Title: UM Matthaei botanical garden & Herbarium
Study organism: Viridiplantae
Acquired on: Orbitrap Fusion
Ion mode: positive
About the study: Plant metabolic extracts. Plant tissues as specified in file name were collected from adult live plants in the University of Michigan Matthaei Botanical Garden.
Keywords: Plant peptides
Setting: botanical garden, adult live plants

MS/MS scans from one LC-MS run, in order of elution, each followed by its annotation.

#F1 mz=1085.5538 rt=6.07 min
85.0290 22 C4H5O2+
127.0392 100 C6H7O3+
129.0548 9 C6H9O3+
141.0182 10 C6H5O4+
145.0497 45 C6H9O4+
149.1331 7
189.1641 8 C14H21+
205.1593 8 C14H21O+
421.3469 36 C30H45O+
439.3568 37 C30H47O2+
Annotation: The ion is C54H85O22+. (p = 0.99)

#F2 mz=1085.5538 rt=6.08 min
85.0290 21 C4H5O2+
127.0392 100 C6H7O3+
129.0548 8 C6H9O3+
141.0183 12 C6H5O4+
145.0497 43 C6H9O4+
189.1641 7 C14H21+
205.1593 9 C14H21O+
403.3363 8 C30H43+
421.3462 32 C30H45O+
439.3573 35 C30H47O2+
Annotation: The ion is C54H85O22+. Class: Prenol lipids. (p = 0.99)

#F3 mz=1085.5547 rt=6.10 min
85.0291 21 C4H5O2+
127.0392 100 C6H7O3+
129.0551 7 C6H9O3+
141.0184 14 C6H5O4+
145.0497 42 C6H9O4+
189.1638 9 C14H21+
205.1592 10 C14H21O+
233.1902 8 C16H25O+
421.3472 32 C30H45O+
439.3574 43 C30H47O2+
Annotation: The ion is C54H85O22+. Class: Prenol lipids. (p = 0.99)

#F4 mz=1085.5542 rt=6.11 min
85.0289 25 C4H5O2+
127.0392 100 C6H7O3+
141.0185 13 C6H5O4+
145.0497 67 C6H9O4+
201.1638 9
203.1799 10 C15H23+
233.1910 9 C16H25O+
421.3463 37 C30H45O+
423.3631 11 C30H47O+
439.3576 36 C30H47O2+
Annotation: The ion is C54H85O22+. Class: Prenol lipids. (p = 0.99)

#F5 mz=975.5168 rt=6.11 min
85.0290 23 C4H5O2+
127.0392 17 C6H7O3+
141.0183 46 C6H5O4+
145.0497 35 C6H9O4+
163.0602 40 C6H11O5+
203.1797 20 C15H23+
219.1747 17 C15H23O+
421.3467 55 C30H45O+
439.3574 100 C30H47O2+
457.3680 91 C30H49O3+
Annotation: Ion C48H79O20+, likely [M+H]+ of C48H78O20; structure open. (p = 0.93)

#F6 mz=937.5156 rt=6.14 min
97.0288 5 C5H5O2+
109.0288 100 C6H5O2+
127.0392 18 C6H7O3+
139.0388 6 C7H7O3+
169.0497 56 C8H9O4+
211.0608 4 C10H11O5+
331.1028 7 C14H19O9+
421.3474 4 C30H45O+
439.3580 4 C30H47O2+
457.3679 5 C30H49O3+
Annotation: The ion is C49H77O17+. (p = 0.91)

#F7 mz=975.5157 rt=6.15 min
85.0290 24 C4H5O2+
127.0390 19 C6H7O3+
141.0183 55 C6H5O4+
145.0497 35 C6H9O4+
159.0288 18 C6H7O5+
163.0602 45 C6H11O5+
203.1795 16 C15H23+
421.3464 57 C30H45O+
439.3574 100 C30H47O2+
457.3681 97 C30H49O3+
Annotation: Ion C48H79O20+, likely [M+H]+ of C48H78O20; structure open. (p = 0.93)

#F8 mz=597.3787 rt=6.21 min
109.1015 28 C8H13+
135.1171 28
161.1328 30 C12H17+
184.0733 76 C9H12O4+•
189.1640 59 C14H21+
201.1647 44
215.1798 29 C16H23+
421.3469 100 C30H45O+ (C6H8O6 lost)
579.3695 29 C36H51O6+ (H2O lost)
597.3837 47 C36H53O7+ precursor
Annotation: C36H53O7+ fits the precursor and fragments; [M+H]+ of C36H52O7. Structure not assigned.

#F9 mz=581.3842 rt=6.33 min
95.0861 31 C7H11+
127.0393 100 C6H7O3+
145.0497 32 C6H9O4+
149.1328 27
177.1639 29 C13H21+
189.1638 30 C14H21+
201.1635 24
203.1796 32 C15H23+
437.3414 38 C30H45O2+ (C6H8O4 lost)
581.3853 49 C36H53O6+ precursor
Annotation: The ion is C36H53O6+. Class: Prenol lipids. (p = 0.98)

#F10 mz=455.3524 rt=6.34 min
95.0862 49 C7H11+
109.1018 49 C8H13+
121.1015 39 C9H13+
147.1166 35 C11H15+
205.1591 32 C14H21O+
221.1544 29 C14H21O2+
414.3816 43
419.3298 31
437.3425 45 C30H45O2+ (H2O lost)
455.3533 100 C30H47O3+ precursor
Annotation: The ion is C30H47O3+. Possibly formed in the source. (p = 1.00)

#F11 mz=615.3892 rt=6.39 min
95.0861 93 C7H11+
109.1017 77 C8H13+
135.1169 100
149.1327 60
175.1479 58 C13H19+
189.1641 75 C14H21+
201.1640 76
421.3475 95 C30H45O+ (C6H10O7 lost)
439.3577 79 C30H47O2+ (C6H8O6 lost)
615.3900 65 C36H55O8+ precursor
Annotation: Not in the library, but it fragments like a known compound (CC(=O)OCC1(C)C(OC(C)=O)CCC2(C)CC3CCC4=C(CC(=O)C5C4(C)CCC(OC(C)=O)C5(C)C)CC3(C)CC21) offset by +15.9949 = +O. Formula C36H54O8, [M+H]+. Reads as an extra oxygen (hydroxylated or oxidized form). The formula is firmer than the structure.

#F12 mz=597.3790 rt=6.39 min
95.0860 33 C7H11+
109.1015 32 C8H13+
133.1014 36 C10H13+
135.1171 29
149.1328 30
189.1647 47 C14H21+
201.1644 36
203.1795 29 C15H23+
421.3467 100 C30H45O+ (C6H8O6 lost)
597.3790 78 C36H53O7+ precursor
Annotation: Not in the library, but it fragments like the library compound (CC(=O)OCC1(C)C(OC(C)=O)CCC2(C)CC3CCC4C(=CC(=O)C5C(C)(C)C(OC(C)=O)CCC45C)CC3(C)CC21) offset by -2.0157 = -H2. Likely C36H52O7, observed as [M+H]+. The scaffold is a hypothesis.

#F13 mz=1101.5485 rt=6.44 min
85.0290 16 C4H5O2+
109.1020 9 C8H13+
129.0555 10 C6H9O3+
141.0186 17 C6H5O4+
201.1650 9
203.1791 14
217.1958 12 C16H25+
405.3528 23 C30H45+
423.3622 100 C30H47O+
581.3829 9
Annotation: The ion is C54H85O23+. Class: Prenol lipids. (p = 0.92)

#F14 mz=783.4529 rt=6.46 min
135.1171 21
141.0184 63 C6H5O4+
149.1326 18
189.1641 20 C14H21+
203.1796 23 C15H23+
219.1746 24 C15H23O+
263.2011 19 C17H27O2+
421.3467 69 C30H45O+
439.3578 96 C30H47O2+
457.3682 100 C30H49O3+
Annotation: Ion C41H67O14+, likely [M+H]+ of C41H66O14; structure open. (p = 0.96)

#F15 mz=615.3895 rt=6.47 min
95.0861 90 C7H11+
109.1016 80 C8H13+
135.1170 98
175.1481 54 C13H19+
189.1638 77 C14H21+
201.1642 66
203.1798 61 C15H23+
421.3468 100 C30H45O+ (C6H10O7 lost)
439.3566 62 C30H47O2+ (C6H8O6 lost)
615.3905 61 C36H55O8+ precursor
Annotation: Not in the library, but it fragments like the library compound (CC(=O)OCC1(C)C(OC(C)=O)CCC2(C)CC3CCC4C(=CC(=O)C5C(C)(C)C(OC(C)=O)CCC45C)CC3(C)CC21) offset by +15.9949 = +O. Formula C36H54O8, [M+H]+. Likely change: an extra oxygen (hydroxylated or oxidized form). The formula is firmer than the structure.

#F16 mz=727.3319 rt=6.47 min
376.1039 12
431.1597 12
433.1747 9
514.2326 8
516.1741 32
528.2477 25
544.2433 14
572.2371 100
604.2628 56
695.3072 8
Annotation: Unknown.

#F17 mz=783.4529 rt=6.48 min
109.1017 18 C8H13+
141.0184 60 C6H5O4+
159.0291 17 C6H7O5+
189.1643 20 C14H21+
201.1637 17
219.1749 25 C15H23O+
263.2014 19 C17H27O2+
421.3465 60 C30H45O+
439.3575 100 C30H47O2+
457.3682 99 C30H49O3+
Annotation: Ion C41H67O14+, likely [M+H]+ of C41H66O14; structure open. (p = 0.95)

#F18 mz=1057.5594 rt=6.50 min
85.0291 12 C4H5O2+
129.0549 8 C6H9O3+
141.0184 15 C6H5O4+
177.1642 10 C13H21+
189.1639 8 C14H21+
201.1641 7
203.1795 14 C15H23+
217.1950 15 C16H25+
405.3521 23 C30H45+
423.3622 100 C30H47O+
Annotation: The ion is C53H85O21+. (p = 0.94)

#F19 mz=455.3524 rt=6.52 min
95.0861 46 C7H11+
109.1016 32 C8H13+
121.1014 31 C9H13+
147.1169 29 C11H15+
221.1537 36 C14H21O2+
231.1740 31 C16H23O+
249.1851 48 C16H25O2+
414.3816 36
437.3419 59 C30H45O2+ (H2O lost)
455.3511 100 C30H47O3+ precursor
Annotation: The ion is C30H47O3+. Possibly formed in the source. (p = 1.00)

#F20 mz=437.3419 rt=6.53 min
95.0861 19 C7H11+
109.1017 83 C8H13+
123.1173 13 C9H15+
135.1172 16
159.1169 13 C12H15+
187.1483 15 C14H19+
189.1642 18 C14H21+
201.1639 14
257.1905 18 C18H25O+ (C12H20O lost)
437.3421 100 C30H45O2+ precursor
Annotation: The ion is C30H45O2+. Possibly formed in the source. (p = 1.00)

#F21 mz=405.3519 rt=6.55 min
95.0861 13 C7H11+
109.1016 17 C8H13+
121.1016 10 C9H13+
177.1643 9 C13H21+
189.1640 14 C14H21+
201.1641 17
203.1796 18 C15H23+
215.1798 11 C16H23+ (C14H22 lost)
243.2106 13 C18H27+ (C12H18 lost)
405.3521 100 C30H45+ precursor
Annotation: The ion is C30H45+. Possibly formed in the source. (p = 0.98)

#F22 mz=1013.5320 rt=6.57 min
85.0289 15 C4H5O2+
95.0862 13 C7H11+
141.0184 13 C6H5O4+
177.1641 15 C13H21+
189.1637 12 C14H21+
201.1637 19
203.1800 15 C15H23+
217.1952 19 C16H25+
405.3524 22 C30H45+
423.3624 100 C30H47O+
Annotation: The ion is C51H81O20+. (p = 0.93).
Possible structures for C51H80O20 [M+H]+ (probability): CC1OC(OC2C(OC3C(OC4CCC5(C)C(CCC6(C)C5CC=C5C7CC(C)(C)CC(OC=CC(=O)O)C7(C)CCC56C)C4(C)CO)OC(C(=O)O)C(O)C3O)OC(CO)C(O)C2O)C(O)C(O)C1O (0.19) | none of these (0.81)

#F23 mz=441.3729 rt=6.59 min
95.0861 85 C7H11+
109.1016 56 C8H13+
135.1171 49
149.1327 45
163.1482 47 C12H19+
177.1640 42 C13H21+
189.1638 43 C14H21+
203.1796 70 C15H23+
423.3625 100 C30H47O+ (H2O lost)
441.3732 89 C30H49O2+ precursor
Annotation: The ion is C30H49O2+. (p = 1.00)

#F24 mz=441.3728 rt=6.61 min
95.0861 84 C7H11+
109.1016 54 C8H13+
111.0808 39 C7H11O+
135.1171 41
177.1641 43 C13H21+
203.1798 64 C15H23+
229.1955 42 C17H25+
247.2060 40 C17H27O+ (C13H22O lost)
423.3628 100 C30H47O+ (H2O lost)
441.3725 86 C30H49O2+ precursor
Annotation: The ion is C30H49O2+. Class: Prenol lipids. (p = 1.00)

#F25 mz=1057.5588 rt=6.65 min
85.0290 18 C4H5O2+
95.0861 9 C7H11+
109.1017 11 C8H13+
129.0549 7 C6H9O3+
189.1633 10
203.1803 11 C15H23+
217.1944 13
405.3530 26 C30H45+
423.3625 100 C30H47O+
581.3845 10
Annotation: The ion is C53H85O21+. (p = 0.94)

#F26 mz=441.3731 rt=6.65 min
95.0861 90 C7H11+
109.1016 69 C8H13+
135.1171 50
149.1329 53
163.1482 56 C12H19+
203.1797 75 C15H23+
215.1799 47 C16H23+
229.1954 47 C17H25+
423.3632 100 C30H47O+ (H2O lost)
441.3733 85 C30H49O2+ precursor
Annotation: The ion is C30H49O2+. (p = 1.00)

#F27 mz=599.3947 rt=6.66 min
95.0860 65 C7H11+
109.1016 68 C8H13+
175.1481 54 C13H19+
177.1641 55 C13H21+
189.1639 69 C14H21+
201.1640 55
203.1797 100 C15H23+
217.1952 65 C16H25+
405.3520 60 C30H45+ (C6H10O7 lost)
423.3625 66 C30H47O+ (C6H8O6 lost)
Annotation: The ion is C36H55O7+. (p = 1.00)

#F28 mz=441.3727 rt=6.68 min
95.0861 90 C7H11+
109.1016 56 C8H13+
135.1170 49
149.1326 44
163.1482 46 C12H19+
177.1639 42 C13H21+
203.1796 74 C15H23+
215.1797 45 C16H23+
423.3624 100 C30H47O+ (H2O lost)
441.3732 76 C30H49O2+ precursor
Annotation: The ion is C30H49O2+. Class: Prenol lipids. (p = 1.00)

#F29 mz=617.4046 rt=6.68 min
95.0861 54 C7H11+
109.1016 65 C8H13+
149.1326 44
159.0289 46 C6H7O5+
161.1327 46 C12H17+
177.1639 53 C13H21+
189.1639 62 C14H21+
203.1797 100 C15H23+
217.1954 69 C16H25+
423.3628 95 C30H47O+ (C6H10O7 lost)
Annotation: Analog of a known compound (CC(=O)OCC1(C)C(OC(C)=O)CCC2(C)CC3CCC4=C(CC(=O)C5C4(C)CCC(OC(C)=O)C5(C)C)CC3(C)CC21); mass difference +18.0106, +H2O. Ion formula C36H57O8+. Probably water added: a hydrated form, or a less dehydrated ion of the same compound; the site is not known. The link is tentative.

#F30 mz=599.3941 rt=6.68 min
95.0861 71 C7H11+
109.1016 64 C8H13+
135.1169 53
177.1639 59 C13H21+
189.1640 70 C14H21+
203.1796 100 C15H23+
217.1953 60 C16H25+
229.1953 58 C17H25+
405.3521 57 C30H45+ (C6H10O7 lost)
423.3626 63 C30H47O+ (C6H8O6 lost)
Annotation: The ion is C36H55O7+. (p = 1.00)
